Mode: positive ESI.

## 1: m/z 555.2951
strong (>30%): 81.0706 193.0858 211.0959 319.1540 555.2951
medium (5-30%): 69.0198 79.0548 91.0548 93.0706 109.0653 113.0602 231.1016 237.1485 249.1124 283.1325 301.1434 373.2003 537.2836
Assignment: Ion formula C32H43O8+; adduct and structure open. (p = 0.99). Energy setting: 27.5.
Peaks: 555.2951: precursor; 537.2836: C32H41O7+ (loss of H2O); 373.2003: C22H29O5+; 319.1540: C18H23O5+; 301.1434: C18H21O4+; 283.1325: C18H19O3+; 249.1124: C14H17O4+; 237.1485: C14H21O3+; 231.1016: C14H15O3+; 211.0959: C11H15O4+; 193.0858: C11H13O3+; 113.0602: C6H9O2+; 109.0653: C7H9O+; 93.0706: C7H9+; 91.0548: C7H7+; 81.0706: C6H9+; 79.0548: C6H7+

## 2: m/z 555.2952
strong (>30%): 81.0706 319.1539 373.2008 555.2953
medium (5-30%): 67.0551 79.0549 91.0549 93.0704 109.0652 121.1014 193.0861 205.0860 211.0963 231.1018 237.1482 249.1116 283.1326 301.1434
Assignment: Ion formula C32H43O8+; adduct and structure open. (p = 0.99). Energy setting: 27.5.
Peaks: 555.2953: precursor; 373.2008: C22H29O5+; 319.1539: C18H23O5+; 301.1434: C18H21O4+; 283.1326: C18H19O3+; 249.1116: C14H17O4+; 237.1482: C14H21O3+; 231.1018: C14H15O3+; 211.0963: C11H15O4+; 205.0860: C12H13O3+; 193.0861: C11H13O3+; 121.1014: C9H13+; 109.0652: C7H9O+; 93.0704: C7H9+; 91.0549: C7H7+; 81.0706: C6H9+; 79.0549: C6H7+; 67.0551: C5H7+

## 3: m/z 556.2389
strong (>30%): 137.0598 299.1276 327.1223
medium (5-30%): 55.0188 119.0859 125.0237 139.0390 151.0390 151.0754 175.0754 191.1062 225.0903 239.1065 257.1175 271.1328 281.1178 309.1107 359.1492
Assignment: Ion C26H38NO12+, likely [M+NH4]+ of C26H34O12; structure open. (p = 0.98). Energy setting: 27.5.
Peaks: 359.1492: C20H23O6+; 299.1276: C18H19O4+; 281.1178: C18H17O3+; 271.1328: C17H19O3+; 257.1175: C16H17O3+; 239.1065: C16H15O2+; 191.1062: C12H15O2+; 175.0754: C11H11O2+; 151.0754: C9H11O2+; 151.0390: C8H7O3+; 139.0390: C7H7O3+; 137.0598: C8H9O2+; 125.0237: C6H5O3+; 119.0859: C9H11+; 55.0188: C3H3O+

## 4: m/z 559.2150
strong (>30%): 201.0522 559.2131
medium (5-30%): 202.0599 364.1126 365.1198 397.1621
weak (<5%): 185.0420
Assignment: Ion C27H36NaO11+, likely [M+Na]+ of C27H36O11; structure open. Likely class: Lignan glycosides. (p = 0.98). Energy setting: 27.5.
Peaks: 559.2131: precursor; 397.1621: C21H26NaO6+; 365.1198: C16H22NaO8+; 364.1126: C16H21NaO8+•; 202.0599: C10H11NaO3+•; 201.0522: C10H10NaO3+; 185.0420: C6H10NaO5+

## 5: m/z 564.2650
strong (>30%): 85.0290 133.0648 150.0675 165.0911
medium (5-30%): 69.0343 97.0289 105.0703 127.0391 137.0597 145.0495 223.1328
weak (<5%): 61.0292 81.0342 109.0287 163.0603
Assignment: Ion C25H42NO13+, likely [M+NH4]+ of C25H38O13; structure open. (p = 1.00). Energy setting: 27.5.
Peaks: 223.1328: C13H19O3+; 165.0911: C10H13O2+; 163.0603: C6H11O5+; 150.0675: C9H10O2+•; 145.0495: C6H9O4+; 137.0597: C8H9O2+; 133.0648: C9H9O+; 127.0391: C6H7O3+; 109.0287: C6H5O2+; 105.0703: C8H9+; 97.0289: C5H5O2+; 85.0290: C4H5O2+; 81.0342: C5H5O+; 69.0343: C4H5O+; 61.0292: C2H5O2+

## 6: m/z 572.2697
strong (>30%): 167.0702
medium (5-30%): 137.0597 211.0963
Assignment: Ion C27H42NO12+, likely [M+NH4]+ of C27H38O12; structure open. (p = 0.98). Energy setting: 27.5.
Peaks: 211.0963: C11H15O4+; 167.0702: C9H11O3+; 137.0597: C8H9O2+

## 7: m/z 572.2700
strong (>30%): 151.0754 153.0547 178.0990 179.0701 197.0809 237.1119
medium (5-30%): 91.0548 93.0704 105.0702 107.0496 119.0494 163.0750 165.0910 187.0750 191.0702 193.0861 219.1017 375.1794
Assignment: Ion C27H42NO12+, likely [M+NH4]+ of C27H38O12; structure open. (p = 0.99). Energy setting: 27.5.
Peaks: 375.1794: C21H27O6+; 237.1119: C13H17O4+; 219.1017: C13H15O3+; 197.0809: C10H13O4+; 193.0861: C11H13O3+; 191.0702: C11H11O3+; 187.0750: C12H11O2+; 179.0701: C10H11O3+; 178.0990: C11H14O2+•; 165.0910: C10H13O2+; 163.0750: C10H11O2+; 153.0547: C8H9O3+; 151.0754: C9H11O2+; 119.0494: C8H7O+; 107.0496: C7H7O+; 105.0702: C8H9+; 93.0704: C7H9+; 91.0548: C7H7+

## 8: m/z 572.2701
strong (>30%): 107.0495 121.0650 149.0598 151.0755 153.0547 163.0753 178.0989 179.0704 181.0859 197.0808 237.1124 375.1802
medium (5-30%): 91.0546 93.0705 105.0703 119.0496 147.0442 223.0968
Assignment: Ion C27H42NO12+, likely [M+NH4]+ of C27H38O12; structure open. (p = 1.00). Energy setting: 27.5.
Peaks: 375.1802: C21H27O6+; 237.1124: C13H17O4+; 223.0968: C12H15O4+; 197.0808: C10H13O4+; 181.0859: C10H13O3+; 179.0704: C10H11O3+; 178.0989: C11H14O2+•; 163.0753: C10H11O2+; 153.0547: C8H9O3+; 151.0755: C9H11O2+; 149.0598: C9H9O2+; 147.0442: C9H7O2+; 121.0650: C8H9O+; 119.0496: C8H7O+; 107.0495: C7H7O+; 105.0703: C8H9+; 93.0705: C7H9+; 91.0546: C7H7+

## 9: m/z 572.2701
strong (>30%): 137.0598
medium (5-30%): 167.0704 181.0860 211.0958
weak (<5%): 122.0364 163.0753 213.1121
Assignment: Ion C27H42NO12+, likely [M+NH4]+ of C27H38O12; structure open. (p = 0.96). Energy setting: 27.5.
Peaks: 213.1121: C11H17O4+; 211.0958: C11H15O4+; 181.0860: C10H13O3+; 167.0704: C9H11O3+; 163.0753: C10H11O2+; 137.0598: C8H9O2+
Candidates for C27H38O12 [M+NH4]+, with the chance of each: COc1cc(CC(CO)Oc2c(OC)cc(CCCO)cc2OC)ccc1OC1OC(CO)C(O)C(O)C1O (in silico) 0.15; COc1cc(CC(COC2OC(CO)C(O)C(O)C2O)Oc2c(OC)cc(CCCO)cc2OC)ccc1O (in silico) 0.03; none of these 0.82

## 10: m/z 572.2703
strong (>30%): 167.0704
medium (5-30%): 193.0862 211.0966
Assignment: Ion C27H42NO12+, likely [M+NH4]+ of C27H38O12; structure open. (p = 0.97). Energy setting: 27.5.
Peaks: 211.0966: C11H15O4+; 193.0862: C11H13O3+; 167.0704: C9H11O3+

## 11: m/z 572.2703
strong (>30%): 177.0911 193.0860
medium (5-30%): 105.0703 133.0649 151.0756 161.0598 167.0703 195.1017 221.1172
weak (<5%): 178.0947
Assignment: Ion C27H42NO12+, likely [M+NH4]+ of C27H38O12; structure open. (p = 0.97). Energy setting: 27.5.
Peaks: 221.1172: C13H17O3+; 195.1017: C11H15O3+; 193.0860: C11H13O3+; 177.0911: C11H13O2+; 167.0703: C9H11O3+; 161.0598: C10H9O2+; 151.0756: C9H11O2+; 133.0649: C9H9O+; 105.0703: C8H9+

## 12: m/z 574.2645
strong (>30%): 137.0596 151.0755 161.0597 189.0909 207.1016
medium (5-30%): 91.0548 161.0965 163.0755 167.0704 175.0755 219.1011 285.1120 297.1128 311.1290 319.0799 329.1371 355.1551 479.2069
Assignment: Ion C30H40NO10+, likely [M+NH4]+ of C30H36O10; structure open. (p = 0.97). Energy setting: 27.5.
Peaks: 479.2069: C28H31O7+ (loss of C2H9NO3); 355.1551: C21H23O5+; 311.1290: C19H19O4+; 297.1128: C18H17O4+; 285.1120: C17H17O4+; 219.1011: C13H15O3+; 207.1016: C12H15O3+; 189.0909: C12H13O2+; 175.0755: C11H11O2+; 167.0704: C9H11O3+; 163.0755: C10H11O2+; 161.0965: C11H13O+; 161.0597: C10H9O2+; 151.0755: C9H11O2+; 137.0596: C8H9O2+; 91.0548: C7H7+
Candidates for C30H36O10 [M+NH4]+, with the chance of each: COc1cc(C(O)C(CO)Oc2ccc(C3Oc4c(OC)cc(CCCO)cc4C3CO)cc2OC)ccc1O 0.38; none of these 0.62

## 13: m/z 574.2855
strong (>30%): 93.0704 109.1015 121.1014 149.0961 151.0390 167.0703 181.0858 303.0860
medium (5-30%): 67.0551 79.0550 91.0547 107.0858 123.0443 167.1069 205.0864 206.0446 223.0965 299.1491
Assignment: Ion C27H44NO12+, likely [M+NH4]+ of C27H40O12; structure open. (p = 0.97). Energy setting: 27.5.
Peaks: 303.0860: C16H15O6+; 299.1491: C15H23O6+; 223.0965: C12H15O4+; 206.0446: C10H8NO4+; 205.0864: C12H13O3+; 181.0858: C10H13O3+; 167.1069: C10H15O2+; 167.0703: C9H11O3+; 151.0390: C8H7O3+; 149.0961: C10H13O+; 123.0443: C7H7O2+; 121.1014: C9H13+; 109.1015: C8H13+; 107.0858: C8H11+; 93.0704: C7H9+; 91.0547: C7H7+; 79.0550: C6H7+; 67.0551: C5H7+

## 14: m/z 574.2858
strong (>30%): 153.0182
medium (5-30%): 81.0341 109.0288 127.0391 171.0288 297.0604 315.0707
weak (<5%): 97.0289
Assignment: Ion C27H44NO12+, likely [M+NH4]+ of C27H40O12; structure open. (p = 0.98). Energy setting: 27.5.
Peaks: 315.0707: C13H15O9+; 297.0604: C13H13O8+; 171.0288: C7H7O5+; 153.0182: C7H5O4+; 127.0391: C6H7O3+; 109.0288: C6H5O2+; 97.0289: C5H5O2+; 81.0341: C5H5O+

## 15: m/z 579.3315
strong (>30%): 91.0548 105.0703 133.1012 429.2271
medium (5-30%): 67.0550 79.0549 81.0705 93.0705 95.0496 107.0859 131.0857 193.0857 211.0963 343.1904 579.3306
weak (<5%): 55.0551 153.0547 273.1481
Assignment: Tentative composition C35H47O7+. (p = 0.77). Energy setting: 27.5.
Peaks: 579.3306: precursor; 429.2271: C25H33O6+; 343.1904: C21H27O4+; 273.1481: C17H21O3+; 211.0963: C11H15O4+; 193.0857: C11H13O3+; 153.0547: C8H9O3+; 133.1012: C10H13+; 131.0857: C10H11+; 107.0859: C8H11+; 105.0703: C8H9+; 95.0496: C6H7O+; 93.0705: C7H9+; 91.0548: C7H7+; 81.0705: C6H9+; 79.0549: C6H7+; 67.0550: C5H7+; 55.0551: C4H7+

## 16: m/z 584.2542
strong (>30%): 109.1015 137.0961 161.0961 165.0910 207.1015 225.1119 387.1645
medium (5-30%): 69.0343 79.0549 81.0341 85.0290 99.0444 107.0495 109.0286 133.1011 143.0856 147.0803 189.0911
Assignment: Ion C24H42NO15+, likely [M+NH4]+ of C24H38O15; structure open. (p = 0.99). Energy setting: 27.5.
Peaks: 387.1645: C18H27O9+; 225.1119: C12H17O4+; 207.1015: C12H15O3+; 189.0911: C12H13O2+; 165.0910: C10H13O2+; 161.0961: C11H13O+; 147.0803: C10H11O+; 143.0856: C11H11+; 137.0961: C9H13O+; 133.1011: C10H13+; 109.1015: C8H13+; 109.0286: C6H5O2+; 107.0495: C7H7O+; 99.0444: C5H7O2+; 85.0290: C4H5O2+; 81.0341: C5H5O+; 79.0549: C6H7+; 69.0343: C4H5O+

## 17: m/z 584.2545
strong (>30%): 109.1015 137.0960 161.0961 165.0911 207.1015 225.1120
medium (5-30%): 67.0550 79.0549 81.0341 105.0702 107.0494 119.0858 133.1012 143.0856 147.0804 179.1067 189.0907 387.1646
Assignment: Ion C24H42NO15+, likely [M+NH4]+ of C24H38O15; structure open. (p = 0.99). Energy setting: 27.5.
Peaks: 387.1646: C18H27O9+; 225.1120: C12H17O4+; 207.1015: C12H15O3+; 189.0907: C12H13O2+; 179.1067: C11H15O2+; 165.0911: C10H13O2+; 161.0961: C11H13O+; 147.0804: C10H11O+; 143.0856: C11H11+; 137.0960: C9H13O+; 133.1012: C10H13+; 119.0858: C9H11+; 109.1015: C8H13+; 107.0494: C7H7O+; 105.0702: C8H9+; 81.0341: C5H5O+; 79.0549: C6H7+; 67.0550: C5H7+

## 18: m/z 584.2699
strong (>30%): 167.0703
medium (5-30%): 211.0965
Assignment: Ion C28H42NO12+, likely [M+NH4]+ of C28H38O12; structure open. (p = 0.95). Energy setting: 27.5.
Peaks: 211.0965: C11H15O4+; 167.0703: C9H11O3+

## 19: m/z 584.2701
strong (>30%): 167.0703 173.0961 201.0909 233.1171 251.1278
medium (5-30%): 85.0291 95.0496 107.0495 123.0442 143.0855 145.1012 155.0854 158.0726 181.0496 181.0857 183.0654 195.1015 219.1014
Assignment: Ion C28H42NO12+, likely [M+NH4]+ of C28H38O12; structure open. (p = 1.00). Energy setting: 27.5.
Peaks: 251.1278: C14H19O4+; 233.1171: C14H17O3+; 219.1014: C13H15O3+; 201.0909: C13H13O2+; 195.1015: C11H15O3+; 183.0654: C9H11O4+; 181.0857: C10H13O3+; 181.0496: C9H9O4+; 173.0961: C12H13O+; 167.0703: C9H11O3+; 158.0726: C11H10O+•; 155.0854: C12H11+; 145.1012: C11H13+; 143.0855: C11H11+; 123.0442: C7H7O2+; 107.0495: C7H7O+; 95.0496: C6H7O+; 85.0291: C4H5O2+
Candidates for C28H38O12 [M+NH4]+, with the chance of each: COc1cc(C2OC(c3cc(OC)c(OC4OC(CO)C(O)C(O)C4O)c(OC)c3)C(C)C2C)cc(OC)c1O (in silico) 0.18; none of these 0.82

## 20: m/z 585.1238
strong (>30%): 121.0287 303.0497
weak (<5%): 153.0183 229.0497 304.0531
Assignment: Ion formula C28H25O14+; adduct and structure open. Likely class: Flavonoids. (p = 1.00). Energy setting: 27.5.
Peaks: 303.0497: C15H11O7+; 229.0497: C13H9O4+; 153.0183: C7H5O4+; 121.0287: C7H5O2+

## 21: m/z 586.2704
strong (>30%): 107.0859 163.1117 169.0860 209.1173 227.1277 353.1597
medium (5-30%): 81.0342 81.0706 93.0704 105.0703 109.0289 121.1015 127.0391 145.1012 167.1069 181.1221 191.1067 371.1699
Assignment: Ion C24H44NO15+, likely [M+NH4]+ of C24H40O15; structure open. (p = 0.98). Energy setting: 27.5.
Peaks: 227.1277: C12H19O4+; 209.1173: C12H17O3+; 191.1067: C12H15O2+; 181.1221: C11H17O2+; 169.0860: C9H13O3+; 167.1069: C10H15O2+; 163.1117: C11H15O+; 145.1012: C11H13+; 127.0391: C6H7O3+; 121.1015: C9H13+; 109.0289: C6H5O2+; 107.0859: C8H11+; 105.0703: C8H9+; 93.0704: C7H9+; 81.0706: C6H9+; 81.0342: C5H5O+

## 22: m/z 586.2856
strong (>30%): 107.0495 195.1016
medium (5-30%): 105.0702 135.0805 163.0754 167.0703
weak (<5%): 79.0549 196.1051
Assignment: Ion C28H44NO12+, likely [M+NH4]+ of C28H40O12; structure open. (p = 0.99). Energy setting: 27.5.
Peaks: 195.1016: C11H15O3+; 167.0703: C9H11O3+; 163.0754: C10H11O2+; 135.0805: C9H11O+; 107.0495: C7H7O+; 105.0702: C8H9+; 79.0549: C6H7+

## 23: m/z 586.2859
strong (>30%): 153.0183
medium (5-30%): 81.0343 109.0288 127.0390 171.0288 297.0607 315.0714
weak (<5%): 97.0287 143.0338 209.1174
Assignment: Ion C28H44NO12+, likely [M+NH4]+ of C28H40O12; structure open. (p = 0.95). Energy setting: 27.5.
Peaks: 315.0714: C13H15O9+; 297.0607: C13H13O8+; 209.1174: C12H17O3+; 171.0288: C7H7O5+; 153.0183: C7H5O4+; 143.0338: C6H7O4+; 127.0390: C6H7O3+; 109.0288: C6H5O2+; 97.0287: C5H5O2+; 81.0343: C5H5O+

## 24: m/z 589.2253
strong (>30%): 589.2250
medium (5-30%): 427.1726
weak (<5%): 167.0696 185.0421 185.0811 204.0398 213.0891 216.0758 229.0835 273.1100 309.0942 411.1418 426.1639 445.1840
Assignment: Ion C28H38NaO12+, likely [M+Na]+ of C28H38O12; structure open. (p = 0.95). Energy setting: 27.5.
Peaks: 589.2250: precursor; 445.1840: C22H30NaO8+; 427.1726: C22H28NaO7+; 426.1639: C22H27NaO7+•; 411.1418: C21H24NaO7+; 309.0942: C13H18NaO7+; 273.1100: C14H18NaO4+; 229.0835: C12H14NaO3+; 213.0891: C12H14NaO2+; 204.0398: C9H9NaO4+•; 185.0811: C9H13O4+; 185.0421: C6H10NaO5+; 167.0696: C9H11O3+
Candidates for C28H38O12 [M+Na]+, with the chance of each: COc1cc(C2OC(c3cc(OC)c(OC4OC(CO)C(O)C(O)C4O)c(OC)c3)C(C)C2C)cc(OC)c1O (in silico) 0.12; COc1cc2c(cc1OC)C(c1cc(OC)c(OC3OC(CO)C(O)C(O)C3O)c(OC)c1)C(CO)C(CO)C2 0.04; none of these 0.84

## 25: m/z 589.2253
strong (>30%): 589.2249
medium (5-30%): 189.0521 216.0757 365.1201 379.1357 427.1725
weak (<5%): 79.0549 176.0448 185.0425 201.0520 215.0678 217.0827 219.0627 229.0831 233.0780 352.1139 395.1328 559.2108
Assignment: Ion C28H38NaO12+, likely [M+Na]+ of C28H38O12; structure open. (p = 0.97). Energy setting: 27.5.
Peaks: 589.2249: precursor; 427.1725: C22H28NaO7+; 379.1357: C17H24NaO8+; 365.1201: C16H22NaO8+; 233.0780: C11H14NaO4+; 229.0831: C12H14NaO3+; 219.0627: C10H12NaO4+; 216.0757: C11H13NaO3+•; 215.0678: C11H12NaO3+; 201.0520: C10H10NaO3+; 189.0521: C9H10NaO3+; 185.0425: C6H10NaO5+; 79.0549: C6H7+

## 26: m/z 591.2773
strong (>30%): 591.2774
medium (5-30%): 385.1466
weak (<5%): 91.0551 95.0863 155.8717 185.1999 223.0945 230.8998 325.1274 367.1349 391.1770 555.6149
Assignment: Unassigned. Energy setting: 27.5.

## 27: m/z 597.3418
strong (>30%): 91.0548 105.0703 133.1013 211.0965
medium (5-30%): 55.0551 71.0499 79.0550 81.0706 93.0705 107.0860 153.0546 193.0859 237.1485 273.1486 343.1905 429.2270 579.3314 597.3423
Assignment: Tentative composition C35H49O8+. (p = 0.79). Energy setting: 27.5.
Peaks: 597.3423: precursor; 579.3314: C35H47O7+ (loss of H2O); 429.2270: C25H33O6+; 343.1905: C21H27O4+; 273.1486: C17H21O3+; 237.1485: C14H21O3+; 211.0965: C11H15O4+; 193.0859: C11H13O3+; 153.0546: C8H9O3+; 133.1013: C10H13+; 107.0860: C8H11+; 105.0703: C8H9+; 93.0705: C7H9+; 91.0548: C7H7+; 81.0706: C6H9+; 79.0550: C6H7+; 71.0499: C4H7O+; 55.0551: C4H7+

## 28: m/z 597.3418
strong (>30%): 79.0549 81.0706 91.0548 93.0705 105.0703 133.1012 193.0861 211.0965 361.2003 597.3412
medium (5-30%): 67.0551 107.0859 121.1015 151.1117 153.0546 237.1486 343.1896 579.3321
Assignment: Tentative composition C35H49O8+. (p = 0.79). Energy setting: 27.5.
Peaks: 597.3412: precursor; 579.3321: C35H47O7+ (loss of H2O); 361.2003: C21H29O5+; 343.1896: C21H27O4+; 237.1486: C14H21O3+; 211.0965: C11H15O4+; 193.0861: C11H13O3+; 153.0546: C8H9O3+; 151.1117: C10H15O+; 133.1012: C10H13+; 121.1015: C9H13+; 107.0859: C8H11+; 105.0703: C8H9+; 93.0705: C7H9+; 91.0548: C7H7+; 81.0706: C6H9+; 79.0549: C6H7+; 67.0551: C5H7+

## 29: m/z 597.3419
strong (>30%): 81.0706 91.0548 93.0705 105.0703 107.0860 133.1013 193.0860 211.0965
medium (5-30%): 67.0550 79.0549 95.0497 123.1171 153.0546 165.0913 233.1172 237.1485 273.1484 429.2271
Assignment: Tentative composition C35H49O8+. (p = 0.79). Energy setting: 27.5.
Peaks: 429.2271: C25H33O6+; 273.1484: C17H21O3+; 237.1485: C14H21O3+; 233.1172: C14H17O3+; 211.0965: C11H15O4+; 193.0860: C11H13O3+; 165.0913: C10H13O2+; 153.0546: C8H9O3+; 133.1013: C10H13+; 123.1171: C9H15+; 107.0860: C8H11+; 105.0703: C8H9+; 95.0497: C6H7O+; 93.0705: C7H9+; 91.0548: C7H7+; 81.0706: C6H9+; 79.0549: C6H7+; 67.0550: C5H7+

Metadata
Species named by the depositors: Callistemon rigidus
MS platform: Q Exactive
Study: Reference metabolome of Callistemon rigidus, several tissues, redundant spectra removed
